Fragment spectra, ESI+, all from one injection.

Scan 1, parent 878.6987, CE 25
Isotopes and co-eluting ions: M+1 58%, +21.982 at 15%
++++ [over 50%]: 184.073 [C5H15NO4P+]
++ [4 to 15%]: 86.097 [C5H12N+] 878.706 [C52H97NO7P+ precursor]
+ [up to 4%]: 820.661
Assignment: Lipid: PC O-44:5 (C52H96NO7P, [M+H]+). Elutes at 819 s.

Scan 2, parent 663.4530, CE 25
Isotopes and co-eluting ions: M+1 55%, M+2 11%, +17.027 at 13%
++++ [over 50%]: 495.265 [C30H40O4P+] 551.327 [C34H48O4P+]
+++ [15 to 50%]: 439.203 [C26H32O4P+] 607.390 [C38H56O4P+ loss of C4H8]
++ [4 to 15%]: 321.209 339.220 617.480 663.453 [C42H64O4P+ precursor]
+ [up to 4%]: 313.204 383.139
Assignment: Tris(2,4-di-tert-butylphenyl)phosphate, C42H63O4P, [M+H]+, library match (level 2). SMILES CC(C)(C)c1ccc(OP(=O)(Oc2ccc(C(C)(C)C)cc2C(C)(C)C)Oc2ccc(C(C)(C)C)cc2C(C)(C)C)c(C(C)(C)C)c1. Class: Organic acids and derivatives / Organic phosphoric acids and derivatives. Elutes at 818 s.

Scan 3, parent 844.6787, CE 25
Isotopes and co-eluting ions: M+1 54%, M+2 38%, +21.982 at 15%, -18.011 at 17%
++++ [over 50%]: 184.073 [C5H15NO4P+]
++ [4 to 15%]: 844.674 [C48H95NO8P+ precursor]
+ [up to 4%]: 86.097 785.580
Assignment: phosphatidylcholine; PC 40:1; C48H94NO8P; [M+H]+. Elutes at 819 s.

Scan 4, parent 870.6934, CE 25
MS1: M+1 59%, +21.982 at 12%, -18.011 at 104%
++++ [over 50%]: 184.073 [C5H15NO4P+]
++ [4 to 15%]: 870.692 [C50H97NO8P+ precursor]
+ [up to 4%]: 86.097
Assignment: [M+H]+ of PC 42:2, C50H96NO8P. Elutes at 819 s.

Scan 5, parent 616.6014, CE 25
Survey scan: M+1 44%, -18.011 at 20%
++++ [over 50%]: 250.252 [C17H32N+] 264.268 [C18H34N+]
+++ [15 to 50%]: 268.263 [C17H34NO+] 616.602 [C41H78NO2+ precursor]
++ [4 to 15%]: 238.252 [C16H32N+] 252.268 [C17H34N+] 282.279 [C18H36NO+] 598.591 [C41H76NO+ loss of H2O]
+ [up to 4%]: 236.237 586.588
Assignment: The ion is C41H78NO2+. Class: Sphingolipids. Elutes at 819 s.

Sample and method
Species: Homo sapiens
Acquired on: ABI Sciex 6600 TripleTOF
Material: Cultured cells
Strain: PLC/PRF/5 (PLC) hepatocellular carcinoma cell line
Genotype: circLARP2 knockout
Sample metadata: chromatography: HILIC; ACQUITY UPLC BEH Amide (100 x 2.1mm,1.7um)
Study: A Mammalian Conserved Circular RNA CircLARP2 Regulates Hepatocellular Carcinoma Metastasis and Lipid Metabolism (Part 1)
